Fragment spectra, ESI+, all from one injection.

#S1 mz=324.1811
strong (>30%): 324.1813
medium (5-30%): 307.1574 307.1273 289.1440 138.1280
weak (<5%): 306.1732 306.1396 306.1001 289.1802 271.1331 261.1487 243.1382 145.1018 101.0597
The ion is C17H26NO5+. Confidence 0.94. Elutes at 0.9 min.
Annotated peaks: m/z 324.1813 C17H26NO5+ precursor; m/z 289.1440 C17H21O4+ loss of H2O + NH3; m/z 271.1331 C17H19O3+ loss of 2 H2O + NH3; m/z 261.1487 C16H21O3+ loss of CH5NO2; m/z 243.1382 C16H19O2+ loss of CH7NO3; m/z 145.1018 C11H13+; m/z 101.0597 C5H9O2+

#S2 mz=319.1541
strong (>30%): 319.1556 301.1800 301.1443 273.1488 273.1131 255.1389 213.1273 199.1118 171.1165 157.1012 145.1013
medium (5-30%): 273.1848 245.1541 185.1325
Likely formula C18H22O5 ([M+H]+, ion C18H23O5+). Confidence 0.79. Elutes at 0.2 min.
Annotated peaks: m/z 319.1556 C18H23O5+ precursor; m/z 301.1443 C18H21O4+ loss of H2O; m/z 273.1488 C17H21O3+ loss of CH2O2; m/z 273.1131 C16H17O4+ loss of C2H6O; m/z 255.1389 C17H19O2+ loss of CH2O2 + H2O; m/z 245.1541 C16H21O2+ loss of C2H2O3; m/z 213.1273 C15H17O+; m/z 199.1118 C14H15O+; m/z 185.1325 C14H17+; m/z 171.1165 C13H15+; m/z 157.1012 C12H13+; m/z 145.1013 C11H13+

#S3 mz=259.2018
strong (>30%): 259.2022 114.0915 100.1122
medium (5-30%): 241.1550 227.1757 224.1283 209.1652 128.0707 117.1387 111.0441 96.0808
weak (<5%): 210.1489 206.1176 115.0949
Likely formula C13H26N2O3 ([M+H]+, ion C13H27N2O3+). Class: Fatty Acyls. Confidence 0.97. Elutes at 1.1 min.
Annotated peaks: m/z 259.2022 C13H27N2O3+ precursor; m/z 227.1757 C12H23N2O2+ loss of CH4O; m/z 210.1489 C12H20NO2+ loss of CH7NO; m/z 209.1652 C12H21N2O+ loss of CH6O2; m/z 128.0707 C6H10NO2+; m/z 117.1387 C6H17N2+; m/z 114.0915 C6H12NO+; m/z 111.0441 C6H7O2+; m/z 100.1122 C6H14N+; m/z 96.0808 C6H10N+

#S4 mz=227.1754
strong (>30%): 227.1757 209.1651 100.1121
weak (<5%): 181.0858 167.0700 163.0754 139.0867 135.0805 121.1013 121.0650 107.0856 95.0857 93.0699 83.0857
The ion is C12H23N2O2+. Confidence 1.00. Elutes at 0.3 min.
Annotated peaks: m/z 227.1757 C12H23N2O2+ precursor; m/z 209.1651 C12H21N2O+ loss of H2O; m/z 100.1121 C6H14N+; m/z 83.0857 C6H11+

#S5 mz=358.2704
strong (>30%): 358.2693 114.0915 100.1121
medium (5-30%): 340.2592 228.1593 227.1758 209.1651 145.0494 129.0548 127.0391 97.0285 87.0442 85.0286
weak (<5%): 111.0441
C18H36N3O4+ fits the precursor and fragments; [M+H]+ of C18H35N3O4. Structure not assigned. Elutes at 0.8 min.
Annotated peaks: m/z 358.2693 C18H36N3O4+ precursor; m/z 340.2592 C18H34N3O3+ loss of H2O; m/z 228.1593 C12H22NO3+; m/z 227.1758 C12H23N2O2+; m/z 209.1651 C12H21N2O+; m/z 145.0494 C6H9O4+; m/z 129.0548 C6H9O3+; m/z 127.0391 C6H7O3+; m/z 114.0915 C6H12NO+; m/z 111.0441 C6H7O2+; m/z 100.1121 C6H14N+; m/z 97.0285 C5H5O2+; m/z 87.0442 C4H7O2+; m/z 85.0286 C4H5O2+

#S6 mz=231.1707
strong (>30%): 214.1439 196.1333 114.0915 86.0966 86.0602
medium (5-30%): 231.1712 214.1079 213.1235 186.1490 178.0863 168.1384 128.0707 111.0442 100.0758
The ion is C11H23N2O3+. Class: Fatty Acyls. Confidence 1.00. Elutes at 0.8 min.
Annotated peaks: m/z 231.1712 C11H23N2O3+ precursor; m/z 214.1439 C11H20NO3+ loss of NH3; m/z 196.1333 C11H18NO2+ loss of H2O + NH3; m/z 186.1490 C10H20NO2+ loss of CH3NO; m/z 168.1384 C10H18NO+ loss of CH5NO2; m/z 128.0707 C6H10NO2+; m/z 114.0915 C6H12NO+; m/z 111.0442 C6H7O2+; m/z 100.0758 C5H10NO+; m/z 86.0966 C5H12N+; m/z 86.0602 C4H8NO+
Structure candidates for C11H22N2O3 [M+H]+, most likely first: NC(=O)CCCCC(=O)NCCCCCO (in silico), p=0.14; other, p=0.86

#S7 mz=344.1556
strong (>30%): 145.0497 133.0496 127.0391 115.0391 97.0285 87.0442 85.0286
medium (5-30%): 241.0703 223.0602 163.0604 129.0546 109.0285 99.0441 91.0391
Likely formula C12H22O10 ([M+NH4]+, ion C12H26NO10+). Class: Organooxygen compounds. Confidence 1.00. Elutes at 0.9 min.
Annotated peaks: m/z 241.0703 C11H13O6+; m/z 163.0604 C6H11O5+; m/z 145.0497 C6H9O4+; m/z 133.0496 C5H9O4+; m/z 129.0546 C6H9O3+; m/z 127.0391 C6H7O3+; m/z 115.0391 C5H7O3+; m/z 109.0285 C6H5O2+; m/z 99.0441 C5H7O2+; m/z 97.0285 C5H5O2+; m/z 91.0391 C3H7O3+; m/z 87.0442 C4H7O2+; m/z 85.0286 C4H5O2+

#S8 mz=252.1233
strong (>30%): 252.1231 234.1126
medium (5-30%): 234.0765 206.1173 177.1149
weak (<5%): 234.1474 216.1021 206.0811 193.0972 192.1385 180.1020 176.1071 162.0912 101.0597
The ion is C13H18NO4+. Confidence 1.00. Elutes at 1.0 min.
Annotated peaks: m/z 252.1231 C13H18NO4+ precursor; m/z 234.1126 C13H16NO3+ loss of H2O; m/z 216.1021 C13H14NO2+ loss of 2 H2O; m/z 206.1173 C12H16NO2+ loss of CH2O2; m/z 206.0811 C11H12NO3+ loss of C2H6O; m/z 180.1020 C10H14NO2+ loss of C3H4O2; m/z 177.1149 C11H15NO+•; m/z 176.1071 C11H14NO+ loss of C2H4O3; m/z 162.0912 C10H12NO+ loss of C3H6O3; m/z 101.0597 C5H9O2+

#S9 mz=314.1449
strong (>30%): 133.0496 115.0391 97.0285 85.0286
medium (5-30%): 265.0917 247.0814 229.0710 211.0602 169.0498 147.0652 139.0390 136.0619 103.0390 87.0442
Likely formula C11H20O9 ([M+NH4]+, ion C11H24NO9+). Class: Organooxygen compounds. Confidence 0.98. Elutes at 0.9 min.
Annotated peaks: m/z 265.0917 C10H17O8+ loss of CH7NO; m/z 247.0814 C10H15O7+ loss of CH9NO2; m/z 229.0710 C10H13O6+ loss of CH11NO3; m/z 211.0602 C10H11O5+; m/z 169.0498 C8H9O4+; m/z 147.0652 C6H11O4+; m/z 139.0390 C7H7O3+; m/z 133.0496 C5H9O4+; m/z 115.0391 C5H7O3+; m/z 103.0390 C4H7O3+; m/z 97.0285 C5H5O2+; m/z 87.0442 C4H7O2+; m/z 85.0286 C4H5O2+

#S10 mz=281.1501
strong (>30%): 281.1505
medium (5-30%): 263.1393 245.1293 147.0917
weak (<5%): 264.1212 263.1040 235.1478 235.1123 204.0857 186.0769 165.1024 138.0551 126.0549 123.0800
Ion formula probably C14H21N2O4+. Confidence 0.54. Elutes at 0.8 min.
Annotated peaks: m/z 281.1505 C14H21N2O4+ precursor; m/z 263.1393 C14H19N2O3+ loss of H2O; m/z 245.1293 C14H17N2O2+ loss of 2 H2O; m/z 186.0769 C8H12NO4+ loss of C6H9N; m/z 165.1024 C9H13N2O+; m/z 147.0917 C9H11N2+; m/z 138.0551 C7H8NO2+; m/z 126.0549 C6H8NO2+; m/z 123.0800 C8H11O+

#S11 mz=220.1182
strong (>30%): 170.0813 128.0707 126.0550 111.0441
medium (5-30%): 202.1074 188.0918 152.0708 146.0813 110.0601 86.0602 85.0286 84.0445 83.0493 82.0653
Likely formula C9H17NO5 ([M+H]+, ion C9H18NO5+). Class: Organooxygen compounds. Confidence 0.99. Elutes at 1.0 min.
Annotated peaks: m/z 202.1074 C9H16NO4+ loss of H2O; m/z 188.0918 C8H14NO4+ loss of CH4O; m/z 170.0813 C8H12NO3+ loss of CH6O2; m/z 152.0708 C8H10NO2+ loss of CH8O3; m/z 146.0813 C6H12NO3+ loss of C3H6O2; m/z 128.0707 C6H10NO2+ loss of C3H8O3; m/z 126.0550 C6H8NO2+ loss of C3H10O3; m/z 111.0441 C6H7O2+; m/z 110.0601 C6H8NO+; m/z 86.0602 C4H8NO+; m/z 85.0286 C4H5O2+; m/z 84.0445 C4H6NO+; m/z 83.0493 C5H7O+; m/z 82.0653 C5H8N+

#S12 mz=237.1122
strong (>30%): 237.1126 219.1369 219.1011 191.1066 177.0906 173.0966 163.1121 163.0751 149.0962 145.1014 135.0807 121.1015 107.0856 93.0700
The ion is C13H17O4+. Confidence 1.00. Elutes at 0.1 min.
Annotated peaks: m/z 237.1126 C13H17O4+ precursor; m/z 219.1011 C13H15O3+ loss of H2O; m/z 191.1066 C12H15O2+ loss of CH2O2; m/z 177.0906 C11H13O2+ loss of C2H4O2; m/z 173.0966 C12H13O+ loss of CH2O2 + H2O; m/z 163.1121 C11H15O+ loss of C2H2O3; m/z 163.0751 C10H11O2+ loss of C3H6O2; m/z 149.0962 C10H13O+ loss of C3H4O3; m/z 145.1014 C11H13+ loss of C2H4O4; m/z 135.0807 C9H11O+; m/z 121.1015 C9H13+; m/z 107.0856 C8H11+; m/z 93.0700 C7H9+

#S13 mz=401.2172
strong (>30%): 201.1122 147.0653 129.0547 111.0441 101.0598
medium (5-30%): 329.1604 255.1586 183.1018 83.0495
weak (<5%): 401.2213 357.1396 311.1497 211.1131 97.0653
The ion is C20H33O8+. Class: Carboxylic acids and derivatives. Confidence 1.00. Elutes at 0.5 min.
Annotated peaks: m/z 401.2213 C20H33O8+ precursor; m/z 329.1604 C16H25O7+ loss of C4H8O; m/z 255.1586 C14H23O4+; m/z 201.1122 C10H17O4+; m/z 183.1018 C10H15O3+; m/z 147.0653 C6H11O4+; m/z 129.0547 C6H9O3+; m/z 111.0441 C6H7O2+; m/z 101.0598 C5H9O2+; m/z 83.0495 C5H7O+

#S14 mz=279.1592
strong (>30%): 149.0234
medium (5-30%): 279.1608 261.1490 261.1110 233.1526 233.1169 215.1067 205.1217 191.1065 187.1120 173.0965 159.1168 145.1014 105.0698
The ion is C16H23O4+. Confidence 1.00. Elutes at 0.3 min.
Annotated peaks: m/z 279.1608 C16H23O4+ precursor; m/z 261.1490 C16H21O3+ loss of H2O; m/z 233.1169 C14H17O3+ loss of C2H6O; m/z 215.1067 C14H15O2+ loss of C2H8O2; m/z 205.1217 C13H17O2+ loss of C3H6O2; m/z 191.1065 C12H15O2+ loss of C4H8O2; m/z 187.1120 C13H15O+ loss of C3H8O3; m/z 173.0965 C12H13O+; m/z 159.1168 C12H15+; m/z 149.0234 C8H5O3+; m/z 145.1014 C11H13+; m/z 105.0698 C8H9+

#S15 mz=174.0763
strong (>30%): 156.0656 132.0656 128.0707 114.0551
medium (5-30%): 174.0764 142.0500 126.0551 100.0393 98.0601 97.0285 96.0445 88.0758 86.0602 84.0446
The ion is C7H12NO4+. Confidence 1.00. Elutes at 0.9 min.
Annotated peaks: m/z 174.0764 C7H12NO4+ precursor; m/z 156.0656 C7H10NO3+ loss of H2O; m/z 142.0500 C6H8NO3+ loss of CH4O; m/z 132.0656 C5H10NO3+ loss of C2H2O; m/z 128.0707 C6H10NO2+ loss of CH2O2; m/z 126.0551 C6H8NO2+ loss of CH4O2; m/z 114.0551 C5H8NO2+ loss of C2H4O2; m/z 100.0393 C4H6NO2+ loss of C3H6O2; m/z 98.0601 C5H8NO+ loss of C2H4O3; m/z 97.0285 C5H5O2+ loss of C2H7NO2; m/z 96.0445 C5H6NO+ loss of C2H6O3; m/z 88.0758 C4H10NO+ loss of C3H2O3; m/z 86.0602 C4H8NO+ loss of C3H4O3; m/z 84.0446 C4H6NO+ loss of C3H6O3

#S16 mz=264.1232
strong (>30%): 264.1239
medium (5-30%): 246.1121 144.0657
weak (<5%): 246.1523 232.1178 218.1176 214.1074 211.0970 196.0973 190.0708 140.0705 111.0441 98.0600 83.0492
The ion is C14H18NO4+. Confidence 1.00. Elutes at 1.0 min.
Annotated peaks: m/z 264.1239 C14H18NO4+ precursor; m/z 246.1121 C14H16NO3+ loss of H2O; m/z 218.1176 C13H16NO2+ loss of CH2O2; m/z 214.1074 C10H16NO4+ loss of C4H2; m/z 211.0970 C11H15O4+ loss of C3H3N; m/z 196.0973 C10H14NO3+ loss of C4H4O; m/z 144.0657 C6H10NO3+; m/z 140.0705 C7H10NO2+; m/z 111.0441 C6H7O2+; m/z 98.0600 C5H8NO+; m/z 83.0492 C5H7O+

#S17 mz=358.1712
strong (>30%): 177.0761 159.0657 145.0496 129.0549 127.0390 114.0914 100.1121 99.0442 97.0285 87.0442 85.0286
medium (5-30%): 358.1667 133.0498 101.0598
The ion is C13H28NO10+. Class: Organooxygen compounds. Confidence 1.00. Elutes at 0.9 min.
Annotated peaks: m/z 177.0761 C7H13O5+; m/z 159.0657 C7H11O4+; m/z 145.0496 C6H9O4+; m/z 133.0498 C5H9O4+; m/z 129.0549 C6H9O3+; m/z 127.0390 C6H7O3+; m/z 101.0598 C5H9O2+; m/z 99.0442 C5H7O2+; m/z 97.0285 C5H5O2+; m/z 87.0442 C4H7O2+; m/z 85.0286 C4H5O2+

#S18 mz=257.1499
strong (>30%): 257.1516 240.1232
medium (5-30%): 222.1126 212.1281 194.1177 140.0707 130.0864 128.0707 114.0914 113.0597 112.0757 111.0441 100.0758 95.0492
The ion is C12H21N2O4+. Confidence 0.99. Elutes at 0.7 min.
Annotated peaks: m/z 257.1516 C12H21N2O4+ precursor; m/z 240.1232 C12H18NO4+ loss of NH3; m/z 222.1126 C12H16NO3+ loss of H2O + NH3; m/z 212.1281 C11H18NO3+ loss of CH3NO; m/z 194.1177 C11H16NO2+ loss of CH5NO2; m/z 140.0707 C7H10NO2+; m/z 130.0864 C6H12NO2+; m/z 128.0707 C6H10NO2+; m/z 114.0914 C6H12NO+; m/z 113.0597 C6H9O2+; m/z 112.0757 C6H10NO+; m/z 111.0441 C6H7O2+; m/z 100.0758 C5H10NO+; m/z 95.0492 C6H7O+

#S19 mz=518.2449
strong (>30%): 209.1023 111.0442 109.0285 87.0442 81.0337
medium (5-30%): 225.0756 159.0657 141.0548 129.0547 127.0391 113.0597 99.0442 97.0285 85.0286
Likely formula C20H36O14 ([M+NH4]+, ion C20H40NO14+). Class: Organooxygen compounds. Confidence 0.98. Elutes at 1.0 min.
Annotated peaks: m/z 225.0756 C11H13O5+; m/z 209.1023 C8H17O6+; m/z 159.0657 C7H11O4+; m/z 141.0548 C7H9O3+; m/z 129.0547 C6H9O3+; m/z 127.0391 C6H7O3+; m/z 113.0597 C6H9O2+; m/z 111.0442 C6H7O2+; m/z 109.0285 C6H5O2+; m/z 99.0442 C5H7O2+; m/z 97.0285 C5H5O2+; m/z 87.0442 C4H7O2+; m/z 85.0286 C4H5O2+; m/z 81.0337 C5H5O+

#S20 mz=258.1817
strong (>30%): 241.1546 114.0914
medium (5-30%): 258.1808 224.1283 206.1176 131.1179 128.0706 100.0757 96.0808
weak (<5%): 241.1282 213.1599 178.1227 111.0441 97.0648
Likely formula C12H23N3O3 ([M+H]+, ion C12H24N3O3+). Class: Fatty Acyls. Confidence 0.97. Elutes at 0.7 min.
Annotated peaks: m/z 258.1808 C12H24N3O3+ precursor; m/z 241.1546 C12H21N2O3+ loss of NH3; m/z 131.1179 C6H15N2O+; m/z 128.0706 C6H10NO2+; m/z 114.0914 C6H12NO+; m/z 111.0441 C6H7O2+; m/z 100.0757 C5H10NO+; m/z 96.0808 C6H10N+
Structure candidates for C12H23N3O3 [M+H]+, most likely first: NC(=O)CCCCCNC(=O)CCCCC(N)=O (in silico), p=0.18; other, p=0.82

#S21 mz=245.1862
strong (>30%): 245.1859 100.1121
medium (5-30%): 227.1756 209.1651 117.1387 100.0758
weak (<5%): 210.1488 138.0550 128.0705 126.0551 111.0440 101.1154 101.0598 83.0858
Likely formula C12H24N2O3 ([M+H]+, ion C12H25N2O3+). Confidence 0.95. Elutes at 0.9 min.
Annotated peaks: m/z 245.1859 C12H25N2O3+ precursor; m/z 227.1756 C12H23N2O2+ loss of H2O; m/z 209.1651 C12H21N2O+ loss of 2 H2O; m/z 128.0705 C6H10NO2+; m/z 117.1387 C6H17N2+; m/z 111.0440 C6H7O2+; m/z 100.1121 C6H14N+; m/z 100.0758 C5H10NO+
Structure candidates for C12H24N2O3 [M+H]+, most likely first: 6-(6-aminohexylamino)-6-oxohexanoic acid, NCCCCCCNC(=O)CCCCC(=O)O (in silico), p=0.22; other, p=0.78

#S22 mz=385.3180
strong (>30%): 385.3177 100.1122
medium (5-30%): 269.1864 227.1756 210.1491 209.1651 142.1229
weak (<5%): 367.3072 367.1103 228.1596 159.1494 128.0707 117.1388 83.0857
Likely formula C20H40N4O3 ([M+H]+, ion C20H41N4O3+). Class: Carboxylic acids and derivatives. Confidence 0.98. Elutes at 0.7 min.
Annotated peaks: m/z 385.3177 C20H41N4O3+ precursor; m/z 367.3072 C20H39N4O2+ loss of H2O; m/z 269.1864 C14H25N2O3+; m/z 228.1596 C12H22NO3+; m/z 227.1756 C12H23N2O2+; m/z 210.1491 C12H20NO2+; m/z 209.1651 C12H21N2O+; m/z 159.1494 C8H19N2O+; m/z 142.1229 C8H16NO+; m/z 128.0707 C6H10NO2+; m/z 117.1388 C6H17N2+; m/z 100.1122 C6H14N+; m/z 83.0857 C6H11+
Structure candidates for C20H40N4O3 [M+H]+, most likely first: CC(=O)NCCCCCCNC(=O)CCCCC(=O)NCCCCCCN (in silico), p=0.19; other, p=0.81

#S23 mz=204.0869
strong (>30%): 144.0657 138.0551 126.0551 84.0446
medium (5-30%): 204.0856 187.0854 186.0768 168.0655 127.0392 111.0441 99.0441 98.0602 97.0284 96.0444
The ion is C8H14NO5+. Confidence 1.00. Elutes at 1.0 min.
Annotated peaks: m/z 204.0856 C8H14NO5+ precursor; m/z 186.0768 C8H12NO4+ loss of H2O; m/z 168.0655 C8H10NO3+ loss of 2 H2O; m/z 144.0657 C6H10NO3+ loss of C2H4O2; m/z 138.0551 C7H8NO2+ loss of CH6O3; m/z 127.0392 C6H7O3+ loss of C2H7NO2; m/z 126.0551 C6H8NO2+ loss of C2H6O3; m/z 111.0441 C6H7O2+ loss of C2H7NO3; m/z 99.0441 C5H7O2+; m/z 98.0602 C5H8NO+; m/z 97.0284 C5H5O2+; m/z 96.0444 C5H6NO+; m/z 84.0446 C4H6NO+

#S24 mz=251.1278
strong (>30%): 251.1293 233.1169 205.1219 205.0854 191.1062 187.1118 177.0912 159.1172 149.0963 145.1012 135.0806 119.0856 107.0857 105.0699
Likely formula C14H18O4 ([M+H]+, ion C14H19O4+). Confidence 0.88. Elutes at 0.4 min.
Annotated peaks: m/z 251.1293 C14H19O4+ precursor; m/z 233.1169 C14H17O3+ loss of H2O; m/z 205.1219 C13H17O2+ loss of CH2O2; m/z 205.0854 C12H13O3+ loss of C2H6O; m/z 191.1062 C12H15O2+ loss of C2H4O2; m/z 187.1118 C13H15O+ loss of CH2O2 + H2O; m/z 177.0912 C11H13O2+ loss of C3H6O2; m/z 159.1172 C12H15+ loss of C2H4O4; m/z 149.0963 C10H13O+; m/z 145.1012 C11H13+; m/z 135.0806 C9H11O+; m/z 119.0856 C9H11+; m/z 107.0857 C8H11+; m/z 105.0699 C8H9+

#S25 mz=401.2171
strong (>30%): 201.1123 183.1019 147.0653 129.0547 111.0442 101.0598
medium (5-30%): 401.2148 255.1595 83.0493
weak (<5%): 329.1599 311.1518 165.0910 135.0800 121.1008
The ion is C20H33O8+. Class: Carboxylic acids and derivatives. Confidence 1.00. Elutes at 0.1 min.
Annotated peaks: m/z 401.2148 C20H33O8+ precursor; m/z 255.1595 C14H23O4+; m/z 201.1123 C10H17O4+; m/z 183.1019 C10H15O3+; m/z 147.0653 C6H11O4+; m/z 129.0547 C6H9O3+; m/z 111.0442 C6H7O2+; m/z 101.0598 C5H9O2+; m/z 83.0493 C5H7O+

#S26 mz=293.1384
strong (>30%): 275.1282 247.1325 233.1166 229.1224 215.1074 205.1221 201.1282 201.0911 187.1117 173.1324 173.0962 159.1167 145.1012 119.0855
Not annotated. Elutes at 0.3 min.

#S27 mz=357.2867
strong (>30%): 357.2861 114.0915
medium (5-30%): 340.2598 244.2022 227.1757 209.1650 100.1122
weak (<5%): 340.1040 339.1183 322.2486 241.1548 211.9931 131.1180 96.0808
Likely formula C18H36N4O3 ([M+H]+, ion C18H37N4O3+). Confidence 0.93. Elutes at 0.7 min.
Annotated peaks: m/z 357.2861 C18H37N4O3+ precursor; m/z 340.2598 C18H34N3O3+ loss of NH3; m/z 322.2486 C18H32N3O2+ loss of H2O + NH3; m/z 244.2022 C12H26N3O2+; m/z 241.1548 C12H21N2O3+; m/z 227.1757 C12H23N2O2+; m/z 209.1650 C12H21N2O+; m/z 131.1180 C6H15N2O+; m/z 114.0915 C6H12NO+; m/z 100.1122 C6H14N+; m/z 96.0808 C6H10N+
Structure candidates for C18H36N4O3 [M+H]+, most likely first: NCCCCCC(=O)NCCCCCC(=O)NCCCCCC(N)=O (in silico), p=0.15; other, p=0.85

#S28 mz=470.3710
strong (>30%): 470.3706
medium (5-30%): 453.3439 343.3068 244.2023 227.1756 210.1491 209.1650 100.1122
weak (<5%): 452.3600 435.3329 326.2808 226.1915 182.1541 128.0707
Likely formula C24H47N5O4 ([M+H]+, ion C24H48N5O4+). Confidence 0.98. Elutes at 0.7 min.
Annotated peaks: m/z 470.3706 C24H48N5O4+ precursor; m/z 453.3439 C24H45N4O4+ loss of NH3; m/z 452.3600 C24H46N5O3+ loss of H2O; m/z 435.3329 C24H43N4O3+ loss of H2O + NH3; m/z 343.3068 C18H39N4O2+; m/z 326.2808 C18H36N3O2+; m/z 244.2023 C12H26N3O2+; m/z 227.1756 C12H23N2O2+; m/z 226.1915 C12H24N3O+; m/z 210.1491 C12H20NO2+; m/z 209.1650 C12H21N2O+; m/z 182.1541 C11H20NO+; m/z 128.0707 C6H10NO2+; m/z 100.1122 C6H14N+

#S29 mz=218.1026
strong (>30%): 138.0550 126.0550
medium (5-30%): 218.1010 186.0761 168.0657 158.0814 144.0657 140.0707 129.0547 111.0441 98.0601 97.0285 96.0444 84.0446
The ion is C9H16NO5+. Confidence 1.00. Elutes at 0.9 min.
Annotated peaks: m/z 218.1010 C9H16NO5+ precursor; m/z 186.0761 C8H12NO4+ loss of CH4O; m/z 168.0657 C8H10NO3+ loss of CH6O2; m/z 158.0814 C7H12NO3+ loss of C2H4O2; m/z 144.0657 C6H10NO3+ loss of C3H6O2; m/z 140.0707 C7H10NO2+ loss of C2H6O3; m/z 138.0550 C7H8NO2+ loss of C2H8O3; m/z 129.0547 C6H9O3+ loss of C3H7NO2; m/z 126.0550 C6H8NO2+ loss of C3H8O3; m/z 111.0441 C6H7O2+; m/z 98.0601 C5H8NO+; m/z 97.0285 C5H5O2+; m/z 96.0444 C5H6NO+; m/z 84.0446 C4H6NO+

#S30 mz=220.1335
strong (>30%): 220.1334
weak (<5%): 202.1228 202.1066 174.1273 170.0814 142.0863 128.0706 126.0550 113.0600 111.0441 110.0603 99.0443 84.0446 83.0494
The ion is C13H18NO2+. Confidence 1.00. Elutes at 0.8 min.
Annotated peaks: m/z 220.1334 C13H18NO2+ precursor; m/z 202.1228 C13H16NO+ loss of H2O; m/z 174.1273 C12H16N+ loss of CH2O2; m/z 142.0863 C7H12NO2+ loss of C6H6; m/z 128.0706 C6H10NO2+ loss of C7H8; m/z 126.0550 C6H8NO2+ loss of C7H10; m/z 113.0600 C6H9O2+; m/z 111.0441 C6H7O2+; m/z 110.0603 C6H8NO+; m/z 99.0443 C5H7O2+; m/z 84.0446 C4H6NO+; m/z 83.0494 C5H7O+

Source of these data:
Source given for the study: environmental samples
MS platform: Q Exactive
Study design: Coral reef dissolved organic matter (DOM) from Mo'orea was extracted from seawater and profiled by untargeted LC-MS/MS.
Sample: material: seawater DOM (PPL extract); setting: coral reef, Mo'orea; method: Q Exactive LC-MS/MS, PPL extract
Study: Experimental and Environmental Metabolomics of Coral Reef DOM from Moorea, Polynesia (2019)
